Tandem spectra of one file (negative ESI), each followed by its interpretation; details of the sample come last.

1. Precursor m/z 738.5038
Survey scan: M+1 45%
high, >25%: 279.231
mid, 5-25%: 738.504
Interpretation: phosphatidylethanolamine; PE 18:2_18:2; C41H74NO8P; [M-H]-. Chain lengths come from the fragments; sn-positions and double-bond positions are open. Eluted at 8.7 min. Collision energy 25.
Annotated peaks: m/z 279.231 C18H31O2-; m/z 738.504 precursor

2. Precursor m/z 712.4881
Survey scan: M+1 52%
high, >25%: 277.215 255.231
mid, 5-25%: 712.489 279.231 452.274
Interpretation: Level 3: PE 16:0_18:3 | C39H72NO8P | [M-H]-. Eluted at 8.7 min. Collision energy 25.
Annotated peaks: m/z 255.231 C16H31O2-; m/z 277.215 C18H29O2-; m/z 279.231 C18H31O2-; m/z 452.274 C21H43NO7P-; m/z 712.489 precursor

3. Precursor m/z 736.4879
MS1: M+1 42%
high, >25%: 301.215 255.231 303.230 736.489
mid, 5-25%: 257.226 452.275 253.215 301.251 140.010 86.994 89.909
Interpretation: [M-H]- of PE 16:0_20:5, C41H72NO8P (rule-based lipid annotation). Eluted at 8.7 min. Collision energy 25.
Annotated peaks: m/z 253.215 C16H29O2-; m/z 255.231 C16H31O2-; m/z 257.226 C19H29-; m/z 301.215 C20H29O2-; m/z 301.251 C21H33O-; m/z 303.230 C20H31O2-; m/z 452.275 C21H43NO7P-; m/z 736.489 precursor

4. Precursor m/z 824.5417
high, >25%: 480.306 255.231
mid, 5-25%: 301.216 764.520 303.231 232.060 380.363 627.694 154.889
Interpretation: Head-group and chain ions give phosphatidylcholine: PC 16:0_20:5, C44H78NO8P, [M+HCOO]-. Chain lengths come from the fragments; sn-positions and double-bond positions are open. Eluted at 8.7 min. Collision energy 25.
Annotated peaks: m/z 232.060 C12H10NO4-; m/z 255.231 C16H31O2-; m/z 301.216 C20H29O2-; m/z 303.231 C20H31O2-; m/z 480.306 C23H47NO7P-

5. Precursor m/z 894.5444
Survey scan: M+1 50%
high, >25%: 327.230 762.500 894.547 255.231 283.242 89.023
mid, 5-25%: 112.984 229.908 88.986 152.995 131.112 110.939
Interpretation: The ion is C48H81NO12P-. Eluted at 8.7 min. Collision energy 25.
Annotated peaks: m/z 88.986 C2HO4-; m/z 152.995 C3H6O5P-; m/z 255.231 C16H31O2-; m/z 283.242 C21H31-; m/z 327.230 C22H31O2-; m/z 894.547 precursor

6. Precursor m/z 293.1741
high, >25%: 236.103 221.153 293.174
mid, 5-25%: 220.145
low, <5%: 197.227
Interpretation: C17H25O4-; most likely C17H26O4 as [M-H]-. No structure assigned. Eluted at 8.7 min. Collision energy 25.
Annotated peaks: m/z 220.145 C14H20O2-•; m/z 221.153 C14H21O2- (loss of C3H4O2); m/z 236.103 C13H16O4-•; m/z 293.174 precursor
Ranked candidates for C17H26O4 [M-H]-: CC(C)(C)C1=CC(O)(CCC(=O)O)C=C(C(C)(C)C)C1=O, p=0.37; CCOC(=O)C1=CC(O)(C(C)(C)C)C(=O)C(C(C)(C)C)=C1, p=0.04; (3,5-ditert-butyl-4-hydroxyphenyl) 3-hydroxypropanoate, CC(C)(C)c1cc(OC(=O)CCO)cc(C(C)(C)C)c1O, p=0.04; other, p=0.55

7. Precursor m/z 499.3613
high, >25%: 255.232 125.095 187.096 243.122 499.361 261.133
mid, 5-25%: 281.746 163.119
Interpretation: The ion is C28H51O7-. Eluted at 8.7 min. Collision energy 25.
Annotated peaks: m/z 187.096 C9H15O4-; m/z 243.122 C12H19O5-; m/z 255.232 C16H31O2-; m/z 261.133 C12H21O6-; m/z 499.361 precursor

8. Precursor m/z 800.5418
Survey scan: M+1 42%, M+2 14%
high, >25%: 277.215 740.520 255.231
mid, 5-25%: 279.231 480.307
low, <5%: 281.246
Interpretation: Level 3: PC 16:0_18:3 | C42H78NO8P | [M+HCOO]-. Chain lengths come from the fragments; sn-positions and double-bond positions are open. Eluted at 8.7 min. Collision energy 25.
Annotated peaks: m/z 255.231 C16H31O2-; m/z 277.215 C18H29O2-; m/z 279.231 C18H31O2-; m/z 281.246 C18H33O2-; m/z 480.307 C23H47NO7P-; m/z 740.520 C41H75NO8P- (loss of C2H4O2)

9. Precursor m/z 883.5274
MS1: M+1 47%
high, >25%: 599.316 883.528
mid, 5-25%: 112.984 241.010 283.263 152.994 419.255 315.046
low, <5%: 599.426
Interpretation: Lipid PI 38:5 (C47H81O13P, [M-H]-); chains and positions are not fixed. Eluted at 8.7 min. Collision energy 25.
Annotated peaks: m/z 152.994 C3H6O5P-; m/z 241.010 C6H10O8P-; m/z 283.263 C18H35O2-; m/z 315.046 C9H16O10P-; m/z 419.255 C28H35O3-; m/z 599.316 C27H52O12P-; m/z 883.528 precursor

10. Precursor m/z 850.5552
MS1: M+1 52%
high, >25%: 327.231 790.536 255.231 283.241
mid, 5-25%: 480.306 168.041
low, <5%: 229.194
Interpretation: Fragments are those of a phosphatidylcholine. Mass fits PC 16:0_22:6, C46H80NO8P, as [M+HCOO]-. Eluted at 8.8 min. Collision energy 25.
Annotated peaks: m/z 168.041 C4H11NO4P-; m/z 229.194 C17H25-; m/z 255.231 C16H31O2-; m/z 283.241 C21H31-; m/z 327.231 C22H31O2-; m/z 480.306 C23H47NO7P-; m/z 790.536 C45H77NO8P- (loss of C2H4O2)

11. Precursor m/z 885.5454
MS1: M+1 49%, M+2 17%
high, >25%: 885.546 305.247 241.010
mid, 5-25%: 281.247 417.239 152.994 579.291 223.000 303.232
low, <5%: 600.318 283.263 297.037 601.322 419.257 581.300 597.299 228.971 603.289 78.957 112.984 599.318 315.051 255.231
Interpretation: Lipid: PI 18:1_20:3 (C47H83O13P, [M-H]-). Eluted at 8.8 min. Collision energy 25.
Annotated peaks: m/z 78.957 O3P-; m/z 152.994 C3H6O5P-; m/z 223.000 C6H8O7P-; m/z 241.010 C6H10O8P-; m/z 255.231 C16H31O2-; m/z 281.247 C18H33O2-; m/z 283.263 C18H35O2-; m/z 297.037 C9H14O9P-; m/z 305.247 C20H33O2-; m/z 417.239 C28H33O3-; m/z 419.257 C28H35O3-; m/z 579.291 C27H48O11P-; m/z 597.299 C27H50O12P-; m/z 603.289 C29H48O11P-; m/z 885.546 precursor

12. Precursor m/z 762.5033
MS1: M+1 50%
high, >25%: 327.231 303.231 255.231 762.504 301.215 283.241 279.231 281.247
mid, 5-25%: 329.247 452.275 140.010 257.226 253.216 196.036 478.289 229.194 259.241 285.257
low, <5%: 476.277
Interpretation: Level 3: PE 38:6 | C43H74NO8P | [M-H]-. Eluted at 8.8 min. Collision energy 25.
Annotated peaks: m/z 140.010 C2H7NO4P-; m/z 196.036 C5H11NO5P-; m/z 229.194 C17H25-; m/z 253.216 C16H29O2-; m/z 255.231 C16H31O2-; m/z 257.226 C19H29-; m/z 259.241 C19H31-; m/z 279.231 C18H31O2-; m/z 281.247 C18H33O2-; m/z 283.241 C21H31-; m/z 285.257 C21H33-; m/z 301.215 C20H29O2-; m/z 303.231 C20H31O2-; m/z 327.231 C22H31O2-; m/z 329.247 C22H33O2-; m/z 452.275 C21H43NO7P-; m/z 478.289 C23H45NO7P-; m/z 762.504 precursor

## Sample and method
Instrument: Thermo Q Exactive Plus Orbitrap
Run type: pooled QC
Method: negative mode, reversed phase C18
Sample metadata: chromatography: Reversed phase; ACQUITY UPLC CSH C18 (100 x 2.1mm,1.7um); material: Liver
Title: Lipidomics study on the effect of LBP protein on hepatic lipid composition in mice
